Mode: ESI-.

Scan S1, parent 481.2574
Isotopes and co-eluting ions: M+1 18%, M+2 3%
(152.995,113) C3H6O5P-
(253.217,1000) C16H29O2-
(254.220,52)
(481.257,270) C22H42O9P- precursor
Interpretation: Lipid: LPG 16:1 (C22H43O9P, [M-H]-). The chain is known only by its carbons and double bonds. Retention 604 s. Collision energy 35.

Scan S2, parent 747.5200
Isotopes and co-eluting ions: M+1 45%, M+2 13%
(78.959,92) O3P-
(152.995,188) C3H6O5P-
(171.006,46) C3H8O6P-
(253.217,1000) C16H29O2-
(254.220,295)
(255.234,395)
(281.248,840) C18H33O2-
(282.252,153)
(283.265,231)
(747.515,788) C40H76O10P- precursor
Interpretation: Fragments are those of a phosphatidylglycerol (or its isomer BMP). Mass fits PG 34:1, C40H77O10P, as [M-H]-. Retention 611 s. Collision energy 35.

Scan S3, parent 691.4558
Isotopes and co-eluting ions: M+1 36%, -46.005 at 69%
(78.959,69) O3P-
(152.995,134) C3H6O5P-
(225.185,94) C14H25O2-
(227.201,546) C14H27O2-
(253.217,1000) C16H29O2-
(254.221,122)
(255.234,185)
(256.237,72)
(645.451,66)
(691.453,507) C36H68O10P- precursor
Interpretation: Fragments are those of a phosphatidylglycerol (or its isomer BMP). Mass fits PG 14:0_16:1, C36H69O10P, as [M-H]-. Retention 606 s. Collision energy 35.

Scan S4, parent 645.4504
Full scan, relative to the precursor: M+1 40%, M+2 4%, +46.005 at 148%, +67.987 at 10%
(61.988,99)
(78.959,182) O3P-
(152.995,405) C3H6O5P-
(253.217,315) C16H29O2-
(255.233,1000) C16H31O2-
(389.209,83) C19H34O6P-
(391.225,302) C19H36O6P-
(409.235,158) C19H38O7P-
(617.230,42)
(645.451,266) C35H66O8P- precursor
Interpretation: Head-group and chain ions give phosphatidic acid: PA 16:0_16:1, C35H67O8P, [M-H]-. Chain lengths come from the fragments; sn-positions and double-bond positions are open. Retention 607 s. Collision energy 35.

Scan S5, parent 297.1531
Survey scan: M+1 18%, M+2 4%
(183.012,480) C8H7O3S-
(184.020,82) C8H8O3S-•
(197.028,40) C9H9O3S-
(198.035,16)
(297.153,1000) C16H25O3S- precursor
Interpretation: C16H25O3S-; most likely C16H26O3S as [M-H]-. No structure assigned. Likely class: Benzene and substituted derivatives. Estimated probability 1.00. Retention 610 s. Collision energy 35.
Ranked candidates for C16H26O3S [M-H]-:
  4-decan-3-ylbenzenesulfonic acid, CCCCCCCC(CC)c1ccc(S(=O)(=O)O)cc1, p=0.19
  4-decan-2-ylbenzenesulfonic acid, CCCCCCCCC(C)c1ccc(S(=O)(=O)O)cc1, p=0.07
  4-decylbenzenesulfonic acid, CCCCCCCCCCc1ccc(S(=O)(=O)O)cc1, p=0.05
  4-decan-5-ylbenzenesulfonic acid, CCCCCC(CCCC)c1ccc(S(=O)(=O)O)cc1, p=0.04
  C10-LAS, CCCCCCC(CCC)c1ccc(S(=O)(=O)O)cc1, p=0.04
  none of these, p=0.61

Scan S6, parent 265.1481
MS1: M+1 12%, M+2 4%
(61.988,277)
(68.995,30)
(96.960,1000) HO4S-
(112.985,61)
(129.975,41)
(265.148,734) C12H25O4S- precursor
Interpretation: Ion formula C12H25O4S-; adduct and structure open. Likely class: Organic sulfuric acids and derivatives. Estimated probability 1.00. Retention 612 s. Collision energy 35.

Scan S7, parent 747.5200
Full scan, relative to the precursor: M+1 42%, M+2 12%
(61.988,63)
(78.959,93) O3P-
(152.995,171) C3H6O5P-
(253.217,1000) C16H29O2-
(254.221,296)
(255.234,363)
(281.248,882) C18H33O2-
(282.252,152)
(283.265,220)
(747.515,872) C40H76O10P- precursor
Interpretation: PG 34:1, C40H77O10P, [M-H]-; phosphatidylglycerol (or its isomer BMP) by its class-specific fragments. Retention 605 s. Collision energy 35.

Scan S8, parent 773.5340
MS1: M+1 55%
(61.988,64)
(78.959,54) O3P-
(152.995,86) C3H6O5P-
(253.217,129) C16H29O2-
(281.248,1000) C18H33O2-
(282.252,35)
(309.280,38)
(773.534,306) C42H78O10P- precursor
Interpretation: phosphatidylglycerol (or its isomer BMP); PG 18:1_18:1; C42H79O10P; [M-H]-. Retention 607 s. Collision energy 35.

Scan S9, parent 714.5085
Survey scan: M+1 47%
(61.988,58)
(253.217,1000) C16H29O2-
(281.248,422) C18H33O2-
(478.293,36)
(714.507,204) C39H73NO8P- precursor
Interpretation: Lipid: PE 16:1_18:1 (C39H74NO8P, [M-H]-). Retention 604 s. Collision energy 35.

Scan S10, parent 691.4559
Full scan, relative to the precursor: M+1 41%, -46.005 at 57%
(78.959,49) O3P-
(152.995,144) C3H6O5P-
(225.186,96) C14H25O2-
(227.201,550) C14H27O2-
(253.217,1000) C16H29O2-
(254.221,156)
(255.235,146)
(256.237,53)
(645.450,57) C35H66O8P- loss of CH2O2
(691.454,489) C36H68O10P- precursor
Interpretation: phosphatidylglycerol (or its isomer BMP); PG 14:0_16:1; C36H69O10P; [M-H]-. Retention 611 s. Collision energy 35.

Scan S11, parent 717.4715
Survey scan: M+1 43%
(78.959,30)
(152.995,66) C3H6O5P-
(253.217,1000) C16H29O2-
(254.220,36)
(717.470,292) C38H70O10P- precursor
Interpretation: Lipid: PG 16:1_16:1 (C38H71O10P, [M-H]-). Chain lengths come from the fragments; sn-positions and double-bond positions are open. Retention 608 s. Collision energy 35.

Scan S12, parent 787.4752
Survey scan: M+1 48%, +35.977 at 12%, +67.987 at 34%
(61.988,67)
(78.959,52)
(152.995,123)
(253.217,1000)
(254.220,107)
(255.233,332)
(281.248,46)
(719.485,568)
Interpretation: No confident match or formula. Retention 614 s. Collision energy 35.

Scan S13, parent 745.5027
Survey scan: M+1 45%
(78.959,39)
(152.995,93) C3H6O5P-
(253.217,1000) C16H29O2-
(281.248,418) C18H33O2-
(745.502,453) C40H74O10P- precursor
Interpretation: PG 16:1_18:1, C40H75O10P, [M-H]-; phosphatidylglycerol (or its isomer BMP) by its class-specific fragments. Chain lengths come from the fragments; sn-positions and double-bond positions are open. Retention 605 s. Collision energy 35.

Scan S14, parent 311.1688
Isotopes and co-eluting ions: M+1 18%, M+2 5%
(146.961,16)
(174.956,15)
(183.012,467) C8H7O3S-
(184.020,63) C8H8O3S-•
(311.168,1000) C17H27O3S- precursor
Interpretation: C17H27O3S-; most likely C17H28O3S as [M-H]-. No structure assigned. Likely class: Benzene and substituted derivatives. Estimated probability 0.99. Retention 612 s. Collision energy 35.
Ranked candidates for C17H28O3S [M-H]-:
  4-undecan-3-ylbenzenesulfonic acid, CCCCCCCCC(CC)c1ccc(S(=O)(=O)O)cc1, p=0.13
  4-undecan-6-ylbenzenesulfonic acid, CCCCCC(CCCCC)c1ccc(S(=O)(=O)O)cc1, p=0.11
  C11-LAS, CCCCCCC(CCCC)c1ccc(S(=O)(=O)O)cc1, p=0.07
  4-undecan-2-ylbenzenesulfonic acid, CCCCCCCCCC(C)c1ccc(S(=O)(=O)O)cc1, p=0.07
  none of these, p=0.62

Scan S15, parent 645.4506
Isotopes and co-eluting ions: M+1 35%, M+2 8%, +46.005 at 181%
(61.988,71)
(78.959,245) O3P-
(152.995,386) C3H6O5P-
(253.217,391) C16H29O2-
(255.233,1000) C16H31O2-
(389.210,56) C19H34O6P-
(391.225,254) C19H36O6P-
(409.236,84) C19H38O7P-
(645.450,203) C35H66O8P- precursor
Interpretation: phosphatidic acid; PA 16:0_16:1; C35H67O8P; [M-H]-. Double-bond positions are not determined. Retention 613 s. Collision energy 35.

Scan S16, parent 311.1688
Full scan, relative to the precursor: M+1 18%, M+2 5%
(174.956,20)
(183.012,456) C8H7O3S-
(184.020,59) C8H8O3S-•
(311.168,1000) C17H27O3S- precursor
Interpretation: C17H27O3S-; most likely C17H28O3S as [M-H]-. No structure assigned. Likely class: Benzene and substituted derivatives. Estimated probability 0.99. Retention 606 s. Collision energy 35.
Ranked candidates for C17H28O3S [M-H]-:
  4-undecan-3-ylbenzenesulfonic acid, CCCCCCCCC(CC)c1ccc(S(=O)(=O)O)cc1, p=0.13
  4-undecan-6-ylbenzenesulfonic acid, CCCCCC(CCCCC)c1ccc(S(=O)(=O)O)cc1, p=0.11
  C11-LAS, CCCCCCC(CCCC)c1ccc(S(=O)(=O)O)cc1, p=0.07
  4-undecan-2-ylbenzenesulfonic acid, CCCCCCCCCC(C)c1ccc(S(=O)(=O)O)cc1, p=0.07
  none of these, p=0.62

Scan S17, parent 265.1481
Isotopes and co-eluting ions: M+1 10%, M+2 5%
(61.988,681)
(68.995,64)
(96.960,1000) HO4S-
(112.985,109)
(129.975,117)
(130.993,32)
(190.936,31)
(191.816,36)
(265.148,679) C12H25O4S- precursor
Interpretation: Ion formula C12H25O4S-; adduct and structure open. Likely class: Organic sulfuric acids and derivatives. Estimated probability 1.00. Retention 607 s. Collision energy 35.

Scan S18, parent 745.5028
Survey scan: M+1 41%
(78.959,41) O3P-
(152.995,94) C3H6O5P-
(253.217,1000) C16H29O2-
(281.248,443) C18H33O2-
(745.502,443) C40H74O10P- precursor
Interpretation: PG 16:1_18:1, C40H75O10P, [M-H]-; phosphatidylglycerol (or its isomer BMP) by its class-specific fragments. Retention 610 s. Collision energy 35.

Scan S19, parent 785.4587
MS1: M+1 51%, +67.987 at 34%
(152.996,50)
(253.217,1000) C16H29O2-
(254.220,51)
(717.471,454) C38H70O10P- loss of CHNaO2
Interpretation: Best ion formula, uncertain: C39H71NaO12P-. Retention 606 s. Collision energy 35.

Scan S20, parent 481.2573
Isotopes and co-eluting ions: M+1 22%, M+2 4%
(152.996,110) C3H6O5P-
(253.217,1000) C16H29O2-
(254.220,52)
(481.257,276) C22H42O9P- precursor
Interpretation: Lipid: LPG 16:1 (C22H43O9P, [M-H]-). Retention 609 s. Collision energy 35.

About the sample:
Organism: Vibrio cholerae
MS platform: Thermo Fusion Orbitrap
Method: rp neg
Strain: N16961 background
Material: bacterial cells
Run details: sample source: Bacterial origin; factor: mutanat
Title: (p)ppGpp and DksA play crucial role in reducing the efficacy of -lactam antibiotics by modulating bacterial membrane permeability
